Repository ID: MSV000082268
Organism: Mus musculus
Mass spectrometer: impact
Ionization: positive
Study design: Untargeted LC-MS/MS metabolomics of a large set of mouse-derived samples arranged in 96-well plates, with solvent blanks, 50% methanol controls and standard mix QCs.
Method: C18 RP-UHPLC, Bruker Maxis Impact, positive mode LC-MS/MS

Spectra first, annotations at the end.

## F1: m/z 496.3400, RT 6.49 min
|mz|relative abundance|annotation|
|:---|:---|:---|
|184.073|999|C5H15NO4P+|
|104.107|214|C5H14NO+|
|496.340|152|precursor|
|125.000|82|C2H6O4P+|
|185.076|62||
|313.273|55|C19H37O3+|
|86.097|45|C5H12N+|
|478.330|38||
## F2: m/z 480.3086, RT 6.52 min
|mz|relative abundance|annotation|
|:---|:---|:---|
|339.288|999|C21H39O3+|
|340.294|244||
|149.095|126|C10H13O+|
|165.091|120||
|308.292|87|C20H38NO+|
|97.101|80|C7H13+|
|121.100|68|C9H13+|
|109.101|65|C8H13+|
|135.116|58|C10H15+|
|189.127|56|C13H17O+|
|341.293|46||
|337.273|43|C21H37O3+|
|69.069|42|C5H9+|
|155.008|39||
|95.086|36||
|313.273|35||
|265.250|32||
|247.241|31||
## F3: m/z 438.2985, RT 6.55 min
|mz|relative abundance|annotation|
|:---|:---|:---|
|266.283|999|C18H36N+|
|284.293|234|C18H38NO+|
|267.286|169||
|438.298|105|precursor|
|149.093|69||
|335.189|60||
|364.260|47|C18H39NO4P+ (C3H6O2 lost)|
|155.011|40|C3H8O5P+|
|420.286|40|C21H43NO5P+ (H2O lost)|
|345.190|39||
|353.197|37||
|365.266|37||
## F4: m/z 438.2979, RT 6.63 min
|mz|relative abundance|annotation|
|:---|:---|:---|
|266.283|999|C18H36N+|
|284.294|215|C18H38NO+|
|267.287|210||
|438.297|79|precursor|
|155.009|67|C3H8O5P+|
|364.260|61|C18H39NO4P+ (C3H6O2 lost)|
|285.299|44||
|420.288|40|C21H43NO5P+ (H2O lost)|
## F5: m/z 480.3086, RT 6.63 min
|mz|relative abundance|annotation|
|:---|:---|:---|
|339.289|999|C21H39O3+|
|313.273|567|C19H37O3+|
|340.292|240||
|308.295|188|C20H38NO+|
|155.009|68||
|98.983|62|H4O4P+|
|173.019|55|C3H10O6P+|
|184.074|44||
|109.101|43|C8H13+|
|104.106|41||
|121.100|40||
|265.251|39||
|266.284|35||
|95.086|32||
|135.116|31||
|309.297|31||
## F6: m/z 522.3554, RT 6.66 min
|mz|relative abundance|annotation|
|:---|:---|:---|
|184.072|999|C5H15NO4P+|
|104.107|224|C5H14NO+|
|522.356|197|precursor|
|124.999|66|C2H6O4P+|
|185.076|64||
|504.345|44|C26H51NO6P+ (H2O lost)|
|339.289|43|C21H39O3+|
|258.110|32||
## F7: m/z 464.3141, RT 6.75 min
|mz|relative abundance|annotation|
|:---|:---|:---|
|292.299|999|C20H38N+|
|310.310|334|C20H40NO+|
|293.302|244||
|464.314|161|precursor|
|327.288|111|C20H39O3+|
|311.312|103||
|155.009|87|C3H8O5P+|
|390.277|82|C20H41NO4P+ (C3H6O2 lost)|
|446.304|68|C23H45NO5P+ (H2O lost)|
|98.984|56|H4O4P+|
## F8: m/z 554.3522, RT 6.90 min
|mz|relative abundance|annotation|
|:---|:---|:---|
|151.075|999|C9H11O2+|
|191.106|205|C12H15O2+|
|126.021|193|C2H8NO3S+|
|152.078|104||
|205.120|87|C13H17O2+|
|189.127|60|C13H17O+|
|404.281|60|C21H42NO4S+|
|429.337|54||
|177.090|49|C11H13O2+|
|175.112|47|C12H15O+|
|192.111|34||
## F9: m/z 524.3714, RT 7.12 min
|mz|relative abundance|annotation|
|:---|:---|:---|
|184.073|999|C5H15NO4P+|
|524.371|217|precursor|
|104.107|210|C5H14NO+|
|341.306|96||
|124.998|89|C2H6O4P+|
|185.077|61||
|506.359|56|C26H53NO6P+ (H2O lost)|
|86.097|40|C5H12N+|
|258.110|33||
## F10: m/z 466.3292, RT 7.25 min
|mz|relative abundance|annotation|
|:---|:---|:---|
|294.315|999|C20H40N+|
|295.319|238||
|312.326|199|C20H42NO+|
|466.330|87|precursor|
|155.010|67|C3H8O5P+|
|392.292|60|C20H43NO4P+ (C3H6O2 lost)|
|313.330|45||
|448.318|40||
## F11: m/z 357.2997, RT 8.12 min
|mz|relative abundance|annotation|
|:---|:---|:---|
|265.250|999|C18H33O+ (C3H8O3 lost)|
|135.116|995|C10H15+|
|121.100|961|C9H13+|
|95.086|789|C7H11+|
|247.242|697|C18H31+|
|109.101|589|C8H13+|
|107.086|506|C8H11+|
|149.131|450|C11H17+|
|339.289|436|C21H39O3+ (H2O lost)|
|83.086|434||
|97.101|388|C7H13+|
|93.071|374||
|81.071|365||
|163.148|228|C12H19+|
|123.117|195|C9H15+|
|111.117|170|C8H15+|
|139.111|156|C9H15O+|
|165.163|143|C12H21+|
## F12: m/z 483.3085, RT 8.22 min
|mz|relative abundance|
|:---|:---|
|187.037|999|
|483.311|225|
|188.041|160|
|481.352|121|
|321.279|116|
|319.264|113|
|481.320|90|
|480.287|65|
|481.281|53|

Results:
F1 (496.3400): Fragments are those of a lysophosphatidylcholine. Mass fits LPC 16:0, C24H50NO7P, as [M+H]+. The spectrum gives chain length, not branching or attachment site.
F2 (480.3086): lysophosphatidylethanolamine; LPE 18:1; C23H46NO7P; [M+H]+.
F3 (438.2985): C21H44NO6P, [M+H]+: LPE O-16:1 or an isomer (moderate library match). (ether lysophosphatidylethanolamine)
F4 (438.2979): LPE O-16:1, C21H44NO6P, [M+H]+ (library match). (ether lysophosphatidylethanolamine)
F5 (480.3086): lysophosphatidylethanolamine; LPE 18:1; C23H46NO7P; [M+H]+.
F6 (522.3554): [M+H]+ of LPC 18:1, C26H52NO7P (rule-based lipid annotation).
F7 (464.3141): Ion C23H47NO6P+, likely [M+H]+ of C23H46NO6P; structure open. Likely class: Glycerophospholipids. Confidence 0.99.
Ranked candidates for C23H46NO6P [M+H]+: CCCCCC=CCC=CCCCCCCCCNCCOP(=O)(O)OCC(O)CO (in silico) 14% | not listed 86%
F8 (554.3522): Ion C30H52NO6S+, likely [M+H]+ of C30H51NO6S; structure open. Likely class: Prenol lipids.
Ranked candidates for C30H51NO6S [M+H]+: Cc1c(O)cc2c(c1C)OC(C)(CCCC(C)CCCC(C)CCCC(C)C(=O)NCCS(=O)(=O)O)CC2 (in silico) 20% | not listed 80%
F9 (524.3714): Level 3: LPC 18:0 | C26H54NO7P | [M+H]+. The spectrum gives chain length, not branching or attachment site.
F10 (466.3292): Ion C23H49NO6P+, likely [M+H]+ of C23H48NO6P; structure open. Likely class: Glycerophospholipids. Confidence 0.98.
Ranked candidates for C23H48NO6P [M+H]+: CCCCCCCCC=CCCCCCCCCNCCOP(=O)(O)OCC(O)CO (in silico) 9% | not listed 91%
F11 (357.2997): [M+H]+ of MG 18:1, C21H40O4; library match, given at the level the spectrum supports. (monoacylglycerol)
F12 (483.3085): No annotation.
